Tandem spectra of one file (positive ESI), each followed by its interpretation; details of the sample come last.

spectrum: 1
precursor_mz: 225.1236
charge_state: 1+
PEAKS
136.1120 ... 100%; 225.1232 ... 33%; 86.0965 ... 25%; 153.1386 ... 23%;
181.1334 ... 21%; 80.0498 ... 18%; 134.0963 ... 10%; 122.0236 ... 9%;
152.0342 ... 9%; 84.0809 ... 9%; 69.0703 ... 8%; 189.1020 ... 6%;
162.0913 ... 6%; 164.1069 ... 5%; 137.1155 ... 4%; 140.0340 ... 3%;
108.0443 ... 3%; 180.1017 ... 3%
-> Likely formula C11H16N2O3 ([M+H]+, ion C11H17N2O3+). (p = 0.95). tR 327 s. Energy setting: 30.
Peaks: 69.0703 = C5H9+ (C6H8N2O3 lost) | 80.0498 = C5H6N+ (C6H11NO3 lost) | 84.0809 = C5H10N+ (C6H7NO3 lost) | 86.0965 = C5H12N+ (C6H5NO3 lost) | 122.0236 = C6H4NO2+ (C5H13NO lost) | 134.0963 = C9H12N+ (C2H5NO3 lost) | 136.1120 = C9H14N+ (C2H3NO3 lost) | 152.0342 = C7H6NO3+ (C4H11N lost) | 153.1386 = C9H17N2+ (C2O3 lost) | 162.0913 = C10H12NO+ (CH5NO2 lost) | 164.1069 = C10H14NO+ (CH3NO2 lost) | 181.1334 = C10H17N2O+ (CO2 lost) | 189.1020 = C11H13N2O+ (2 H2O lost) | 225.1232 = precursor
Chance of each structure for C11H16N2O3 [M+H]+: NCCCCCn1c(C=O)ccc1C(=O)O (in silico): 0.12 | none of these: 0.88

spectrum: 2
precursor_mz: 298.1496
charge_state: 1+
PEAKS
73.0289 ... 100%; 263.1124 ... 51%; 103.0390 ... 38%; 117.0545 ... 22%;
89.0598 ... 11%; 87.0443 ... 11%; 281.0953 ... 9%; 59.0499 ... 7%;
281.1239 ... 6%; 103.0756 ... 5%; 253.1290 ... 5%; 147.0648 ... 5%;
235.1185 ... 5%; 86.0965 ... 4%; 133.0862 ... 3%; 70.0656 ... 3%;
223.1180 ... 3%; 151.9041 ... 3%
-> The ion is C11H24NO8+. Likely class: Carboxylic acids and derivatives. (p = 0.98). tR 327 s. Energy setting: 30.
Peaks: 59.0499 = C3H7O+ | 73.0289 = C3H5O2+ | 87.0443 = C4H7O2+ | 89.0598 = C4H9O2+ | 103.0390 = C4H7O3+ (C7H17NO5 lost) | 103.0756 = C5H11O2+ (C6H13NO6 lost) | 117.0545 = C5H9O3+ (C6H15NO5 lost) | 147.0648 = C6H11O4+ (C5H13NO4 lost) | 235.1185 = C10H19O6+ (CH5NO2 lost) | 253.1290 = C10H21O7+ (CH3NO lost) | 263.1124 = C11H19O7+ (H2O + NH3 lost) | 281.1239 = C11H21O8+ (NH3 lost)

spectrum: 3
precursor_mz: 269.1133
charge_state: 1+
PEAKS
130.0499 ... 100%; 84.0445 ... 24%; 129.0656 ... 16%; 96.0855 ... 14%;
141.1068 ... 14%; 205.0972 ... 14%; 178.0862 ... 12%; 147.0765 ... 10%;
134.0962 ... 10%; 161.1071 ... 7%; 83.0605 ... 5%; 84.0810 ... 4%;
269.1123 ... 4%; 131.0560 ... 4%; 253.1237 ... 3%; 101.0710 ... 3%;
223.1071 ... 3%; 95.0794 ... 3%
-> Likely formula C12H16N2O5 ([M+H]+, ion C12H17N2O5+). Likely class: Carboxylic acids and derivatives. (p = 0.92). tR 328 s. Energy setting: 30.
Peaks: 83.0605 = C4H7N2+ (C8H10O5 lost) | 84.0445 = C4H6NO+ (C8H11NO4 lost) | 84.0810 = C5H10N+ (C7H7NO5 lost) | 129.0656 = C5H9N2O2+ (C7H8O3 lost) | 130.0499 = C5H8NO3+ (C7H9NO2 lost) | 134.0962 = C9H12N+ (C3H5NO5 lost) | 147.0765 = C5H11N2O3+ (C7H6O2 lost) | 161.1071 = C10H13N2+ (C2H4O5 lost) | 178.0862 = C10H12NO2+ (C2H5NO3 lost) | 205.0972 = C11H13N2O2+ (CH2O2 + H2O lost) | 269.1123 = precursor
Chance of each structure for C12H16N2O5 [M+H]+: NC(=O)CCC(NC(=O)CCc1ccco1)C(=O)O (in silico): 0.14 | CC(=O)C=CC=CC(=O)NC(CCC(N)=O)C(=O)O (in silico): 0.06 | none of these: 0.80

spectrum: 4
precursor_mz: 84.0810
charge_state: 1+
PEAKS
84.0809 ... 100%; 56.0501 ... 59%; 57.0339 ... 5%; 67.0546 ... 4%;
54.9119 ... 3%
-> The ion is C5H10N+. Possibly formed in the source. (p = 0.91). tR 330 s. Energy setting: 30.
Peaks: 56.0501 = C3H6N+ (C2H4 lost) | 67.0546 = C5H7+ (NH3 lost) | 84.0809 = precursor

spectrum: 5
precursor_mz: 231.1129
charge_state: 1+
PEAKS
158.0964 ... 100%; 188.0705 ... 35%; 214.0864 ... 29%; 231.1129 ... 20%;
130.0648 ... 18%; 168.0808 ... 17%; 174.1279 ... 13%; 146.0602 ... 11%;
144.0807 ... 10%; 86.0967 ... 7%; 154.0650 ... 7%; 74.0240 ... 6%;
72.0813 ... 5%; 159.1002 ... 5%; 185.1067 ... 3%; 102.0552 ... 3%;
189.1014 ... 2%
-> [M+H]+, C13H14N2O2, CC1NC(C(=O)O)Cc2c1[nH]c1ccccc21, Tetrahydroharman-3-carboxylic acid [level 2]. Class: Alkaloids and derivatives / Harmala alkaloids. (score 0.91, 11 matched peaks). tR 330 s. Energy setting: 30.
Peaks: 74.0240 = C2H4NO2+ (C11H11N lost) | 102.0552 = C4H8NO2+ (C9H7N lost) | 130.0648 = C9H8N+ indolylmethyl (quinolinium) | 144.0807 = C10H10N+ (C3H5NO2 lost) | 146.0602 = C9H8NO+ (C4H7NO lost) | 154.0650 = C11H8N+ (C2H7NO2 lost) | 158.0964 = C11H12N+ (C2H3NO2 lost) | 168.0808 = C12H10N+ (CH5NO2 lost) | 185.1067 = C12H13N2+ (CH2O2 lost) | 188.0705 = C11H10NO2+ (C2H5N lost) | 214.0864 = C13H12NO2+ (NH3 lost) | 231.1129 = precursor

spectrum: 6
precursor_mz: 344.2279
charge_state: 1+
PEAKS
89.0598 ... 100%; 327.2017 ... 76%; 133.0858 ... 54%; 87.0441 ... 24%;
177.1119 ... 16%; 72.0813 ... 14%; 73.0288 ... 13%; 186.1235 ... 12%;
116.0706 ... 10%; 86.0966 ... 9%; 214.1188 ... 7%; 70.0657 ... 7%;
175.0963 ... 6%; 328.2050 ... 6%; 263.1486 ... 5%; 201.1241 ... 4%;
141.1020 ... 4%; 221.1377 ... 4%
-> Best structure, with high confidence: heptaethylene glycol, OCCOCCOCCOCCOCCOCCOCCO (C14H30O8, [M+NH4]+). Likely class: Organooxygen compounds. (p = 0.91). tR 336 s. Energy setting: 30.
Peaks: 73.0288 = C3H5O2+ | 87.0441 = C4H7O2+ | 89.0598 = C4H9O2+ (piece *CCOCCO) | 175.0963 = C8H15O4+ (C6H19NO4 lost) | 177.1119 = C8H17O4+ (piece *CCOCCOCCOCCO) | 263.1486 = C12H23O6+ (C2H11NO2 lost) | 327.2017 = C14H31O8+ (NH3 lost)
Chance of each structure for C14H30O8 [M+NH4]+: heptaethylene glycol, OCCOCCOCCOCCOCCOCCOCCO: 0.91 | none of these: 0.09

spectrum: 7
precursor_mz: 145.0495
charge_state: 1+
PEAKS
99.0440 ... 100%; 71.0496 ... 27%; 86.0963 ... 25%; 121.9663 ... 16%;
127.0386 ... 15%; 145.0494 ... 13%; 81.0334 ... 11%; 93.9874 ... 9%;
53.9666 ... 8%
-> Best formula C6H8O4 as [M+H]+; not identified further. tR 337 s. Energy setting: 30.
Peaks: 71.0496 = C4H7O+ (C2H2O3 lost) | 81.0334 = C5H5O+ (CH2O2 + H2O lost) | 99.0440 = C5H7O2+ (CH2O2 lost) | 127.0386 = C6H7O3+ (H2O lost) | 145.0494 = precursor

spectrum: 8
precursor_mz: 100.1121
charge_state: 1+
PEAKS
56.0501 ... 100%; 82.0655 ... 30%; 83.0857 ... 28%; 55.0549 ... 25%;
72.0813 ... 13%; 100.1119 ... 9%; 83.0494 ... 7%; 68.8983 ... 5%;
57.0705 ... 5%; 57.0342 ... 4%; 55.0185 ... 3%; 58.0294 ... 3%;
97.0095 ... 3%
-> Likely formula C6H13N ([M+H]+, ion C6H14N+). (p = 0.98). tR 340 s. Energy setting: 30.
Peaks: 55.0549 = C4H7+ (C2H7N lost) | 56.0501 = C3H6N+ (C3H8 lost) | 57.0705 = C4H9+ (C2H5N lost) | 72.0813 = C4H10N+ (C2H4 lost) | 83.0857 = C6H11+ (NH3 lost) | 100.1119 = precursor
Chance of each structure for C6H13N [M+H]+: Cyclohexylamine, NC1CCCCC1: 0.44 | none of these: 0.56

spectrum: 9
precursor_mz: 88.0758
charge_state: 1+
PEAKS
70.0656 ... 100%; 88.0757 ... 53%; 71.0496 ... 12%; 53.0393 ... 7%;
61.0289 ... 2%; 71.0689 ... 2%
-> The ion is C4H10NO+. (p = 1.00). tR 340 s. Energy setting: 30.
Peaks: 53.0393 = C4H5+ (H2O + NH3 lost) | 70.0656 = C4H8N+ (H2O lost) | 71.0496 = C4H7O+ (NH3 lost) | 88.0757 = precursor

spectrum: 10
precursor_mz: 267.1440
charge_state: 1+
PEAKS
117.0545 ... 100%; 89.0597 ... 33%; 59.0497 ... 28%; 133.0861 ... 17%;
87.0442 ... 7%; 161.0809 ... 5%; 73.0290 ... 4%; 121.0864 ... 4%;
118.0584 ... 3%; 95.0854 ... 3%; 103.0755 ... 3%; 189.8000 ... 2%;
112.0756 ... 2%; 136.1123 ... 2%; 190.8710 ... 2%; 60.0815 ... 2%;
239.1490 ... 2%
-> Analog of 2,5,8,11,14-Pentaoxahexadecan-16-ol (COCCOCCOCCOCCOCCO); mass difference +13.9793, +O -H2. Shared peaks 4, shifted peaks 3. Formula C11H22O7, [M+H]+. Most simply CH2 oxidized to a carbonyl, position undetermined. The scaffold is a hypothesis. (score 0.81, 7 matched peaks). tR 343 s. Energy setting: 30.
Peaks: 59.0497 = C3H7O+ | 73.0290 = C3H5O2+ (C8H18O5 lost) | 87.0442 = C4H7O2+ (C7H16O5 lost) | 89.0597 = C4H9O2+ (C7H14O5 lost) | 103.0755 = C5H11O2+ (C6H12O5 lost) | 117.0545 = C5H9O3+ (C6H14O4 lost) | 161.0809 = C7H13O4+ (C4H10O3 lost)

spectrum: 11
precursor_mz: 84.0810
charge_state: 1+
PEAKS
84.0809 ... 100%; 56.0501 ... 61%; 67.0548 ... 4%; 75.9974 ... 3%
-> The ion is C5H10N+. Possibly formed in the source. (p = 0.94). tR 345 s. Energy setting: 30.
Peaks: 56.0501 = C3H6N+ (C2H4 lost) | 67.0548 = C5H7+ (NH3 lost) | 84.0809 = precursor

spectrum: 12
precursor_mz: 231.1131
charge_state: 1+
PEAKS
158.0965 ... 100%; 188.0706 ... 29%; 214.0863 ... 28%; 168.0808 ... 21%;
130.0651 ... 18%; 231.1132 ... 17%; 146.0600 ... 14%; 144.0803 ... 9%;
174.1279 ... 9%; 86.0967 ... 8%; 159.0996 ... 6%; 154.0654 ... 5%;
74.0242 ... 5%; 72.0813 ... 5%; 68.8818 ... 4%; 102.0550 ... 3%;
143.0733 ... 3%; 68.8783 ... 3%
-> Level 2: Tetrahydroharman-3-carboxylic acid | C13H14N2O2 | [M+H]+ | CC1NC(C(=O)O)Cc2c1[nH]c1ccccc21. Compound class: Harmala alkaloids. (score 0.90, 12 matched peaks). tR 346 s. Energy setting: 30.
Peaks: 74.0242 = C2H4NO2+ (C11H11N lost) | 102.0550 = C4H8NO2+ (C9H7N lost) | 130.0651 = C9H8N+ indolylmethyl (quinolinium) | 144.0803 = C10H10N+ (C3H5NO2 lost) | 146.0600 = C9H8NO+ (C4H7NO lost) | 154.0654 = C11H8N+ (C2H7NO2 lost) | 158.0965 = C11H12N+ (C2H3NO2 lost) | 168.0808 = C12H10N+ (CH5NO2 lost) | 188.0706 = C11H10NO2+ (C2H5N lost) | 214.0863 = C13H12NO2+ (NH3 lost) | 231.1132 = precursor

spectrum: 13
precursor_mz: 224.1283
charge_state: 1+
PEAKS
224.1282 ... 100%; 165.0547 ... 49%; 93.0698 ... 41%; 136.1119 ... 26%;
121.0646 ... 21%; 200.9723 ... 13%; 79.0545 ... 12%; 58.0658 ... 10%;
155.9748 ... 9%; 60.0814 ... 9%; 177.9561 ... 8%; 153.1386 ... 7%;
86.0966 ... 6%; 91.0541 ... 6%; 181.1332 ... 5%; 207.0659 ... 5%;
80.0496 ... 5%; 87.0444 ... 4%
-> The ion is C12H18NO3+. (p = 1.00). tR 351 s. Energy setting: 30.
Peaks: 58.0658 = C3H8N+ (C9H10O3 lost) | 60.0814 = C3H10N+ (C9H8O3 lost) | 79.0545 = C6H7+ (C6H11NO3 lost) | 80.0496 = C5H6N+ (C7H12O3 lost) | 86.0966 = C5H12N+ (C7H6O3 lost) | 87.0444 = C4H7O2+ (C8H11NO lost) | 91.0541 = C7H7+ (C5H11NO3 lost) | 93.0698 = C7H9+ (C5H9NO3 lost) | 121.0646 = C8H9O+ (C4H9NO2 lost) | 136.1119 = C9H14N+ (C3H4O3 lost) | 165.0547 = C9H9O3+ (C3H9N lost) | 224.1282 = precursor

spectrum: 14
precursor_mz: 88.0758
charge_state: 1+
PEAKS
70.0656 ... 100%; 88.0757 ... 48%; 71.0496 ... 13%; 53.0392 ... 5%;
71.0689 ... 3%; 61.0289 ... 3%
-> Likely formula C4H9NO ([M+H]+, ion C4H10NO+). (p = 0.95). tR 356 s. Energy setting: 30.
Peaks: 53.0392 = C4H5+ (H2O + NH3 lost) | 70.0656 = C4H8N+ (H2O lost) | 71.0496 = C4H7O+ (NH3 lost) | 88.0757 = precursor
Chance of each structure for C4H9NO [M+H]+: 3-iminobutan-2-ol, CC(=N)C(C)O: 0.13 | 4-iminobutan-2-ol, CC(O)CC=N: 0.08 | 4-iminobutan-1-ol, N=CCCCO: 0.05 | none of these: 0.74

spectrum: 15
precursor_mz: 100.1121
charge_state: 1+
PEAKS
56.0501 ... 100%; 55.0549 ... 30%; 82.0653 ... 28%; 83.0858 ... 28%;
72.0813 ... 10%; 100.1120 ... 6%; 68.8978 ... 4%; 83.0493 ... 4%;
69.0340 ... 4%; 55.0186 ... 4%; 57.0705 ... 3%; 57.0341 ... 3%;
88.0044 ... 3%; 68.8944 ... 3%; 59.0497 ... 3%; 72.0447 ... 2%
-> Likely formula C6H13N ([M+H]+, ion C6H14N+). (p = 0.97). tR 356 s. Energy setting: 30.
Peaks: 55.0549 = C4H7+ (C2H7N lost) | 56.0501 = C3H6N+ (C3H8 lost) | 72.0813 = C4H10N+ (C2H4 lost) | 83.0858 = C6H11+ (NH3 lost) | 100.1120 = precursor
Chance of each structure for C6H13N [M+H]+: Cyclohexylamine, NC1CCCCC1: 0.44 | none of these: 0.56

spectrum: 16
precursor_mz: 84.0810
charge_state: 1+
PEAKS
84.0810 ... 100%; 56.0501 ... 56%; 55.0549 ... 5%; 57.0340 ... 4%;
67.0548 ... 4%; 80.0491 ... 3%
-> The ion is C5H10N+. Possibly formed in the source. (p = 1.00). tR 361 s. Energy setting: 30.
Peaks: 55.0549 = C4H7+ (CH3N lost) | 56.0501 = C3H6N+ (C2H4 lost) | 67.0548 = C5H7+ (NH3 lost) | 84.0810 = precursor

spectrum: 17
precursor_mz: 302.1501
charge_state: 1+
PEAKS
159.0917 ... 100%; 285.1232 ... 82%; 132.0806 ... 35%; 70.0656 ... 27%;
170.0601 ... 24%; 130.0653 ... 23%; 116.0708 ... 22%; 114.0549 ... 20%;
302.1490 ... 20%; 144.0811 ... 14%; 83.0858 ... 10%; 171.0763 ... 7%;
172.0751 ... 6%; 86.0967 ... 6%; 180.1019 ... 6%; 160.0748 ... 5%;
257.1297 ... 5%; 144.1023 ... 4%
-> [M+H]+ of C16H19N3O3. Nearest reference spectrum trp-pro, c1ccc2c(CC(N)C(=O)N3CCCC3C(=O)O)c[nH]c2c1; the fit is partial, so an isomer is as likely. (Organic acids and derivatives > Carboxylic acids and derivatives). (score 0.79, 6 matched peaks). tR 364 s. Energy setting: 30.
Peaks: 132.0806 = C9H10N+ (C7H10N2O3 lost) | 144.0811 = C10H10N+ (C6H10N2O3 lost) | 159.0917 = C10H11N2+ (C6H9NO3 lost) | 170.0601 = C11H8NO+ (C5H12N2O2 lost) | 285.1232 = C16H17N2O3+ (NH3 lost) | 302.1490 = precursor

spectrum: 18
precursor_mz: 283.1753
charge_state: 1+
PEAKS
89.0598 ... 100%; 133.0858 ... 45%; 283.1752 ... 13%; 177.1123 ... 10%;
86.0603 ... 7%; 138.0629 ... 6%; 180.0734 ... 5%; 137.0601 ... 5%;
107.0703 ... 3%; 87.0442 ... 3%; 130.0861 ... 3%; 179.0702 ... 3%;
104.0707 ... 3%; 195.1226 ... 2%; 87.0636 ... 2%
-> Hexaethylene glycol, C12H26O7, [M+H]+, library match (level 2). SMILES OCCOCCOCCOCCOCCOCCO. (Organooxygen compounds). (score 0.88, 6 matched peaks). tR 365 s. Energy setting: 30.
Peaks: 87.0442 = C4H7O2+ (C8H20O5 lost) | 89.0598 = C4H9O2+ (piece *CCOCCO) | 177.1123 = C8H17O4+ (piece *CCOCCOCCOCCO) | 195.1226 = C8H19O5+ (piece *OCCOCCOCCOCCO) | 283.1752 = precursor

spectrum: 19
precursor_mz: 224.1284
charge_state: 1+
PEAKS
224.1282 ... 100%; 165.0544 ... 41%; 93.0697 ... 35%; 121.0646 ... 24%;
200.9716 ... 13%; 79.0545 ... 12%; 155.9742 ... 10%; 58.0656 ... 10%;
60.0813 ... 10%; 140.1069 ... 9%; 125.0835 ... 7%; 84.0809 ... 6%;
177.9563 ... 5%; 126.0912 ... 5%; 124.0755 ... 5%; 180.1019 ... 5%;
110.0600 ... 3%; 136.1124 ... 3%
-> The ion is C12H18NO3+. (p = 1.00). tR 366 s. Energy setting: 30.
Peaks: 58.0656 = C3H8N+ (C9H10O3 lost) | 60.0813 = C3H10N+ (C9H8O3 lost) | 79.0545 = C6H7+ (C6H11NO3 lost) | 84.0809 = C5H10N+ (C7H8O3 lost) | 93.0697 = C7H9+ (C5H9NO3 lost) | 110.0600 = C6H8NO+ (C6H10O2 lost) | 121.0646 = C8H9O+ (C4H9NO2 lost) | 124.0755 = C7H10NO+ (C5H8O2 lost) | 126.0912 = C7H12NO+ (C5H6O2 lost) | 136.1124 = C9H14N+ (C3H4O3 lost) | 140.1069 = C8H14NO+ (C4H4O2 lost) | 165.0544 = C9H9O3+ (C3H9N lost) | 180.1019 = C10H14NO2+ (C2H4O lost) | 224.1282 = precursor

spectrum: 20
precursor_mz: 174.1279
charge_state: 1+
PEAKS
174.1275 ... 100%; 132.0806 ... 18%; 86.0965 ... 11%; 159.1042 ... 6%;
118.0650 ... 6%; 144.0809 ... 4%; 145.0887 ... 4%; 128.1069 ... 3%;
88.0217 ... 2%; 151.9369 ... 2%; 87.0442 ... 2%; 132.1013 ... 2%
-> The ion is C12H16N+. (p = 1.00). tR 368 s. Energy setting: 30.
Peaks: 86.0965 = C5H12N+ (C7H4 lost) | 118.0650 = C8H8N+ (C4H8 lost) | 132.0806 = C9H10N+ (C3H6 lost) | 144.0809 = C10H10N+ (C2H6 lost) | 145.0887 = C10H11N+• | 159.1042 = C11H13N+• | 174.1275 = precursor
Chance of each structure for C12H15N [M+H]+: 2,2,4-Trimethyl-1,2-dihydroquinoline, CC1=CC(C)(C)Nc2ccccc21: 0.35 | none of these: 0.65

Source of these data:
Acquired on: Thermo Scientific Q Exactive Plus
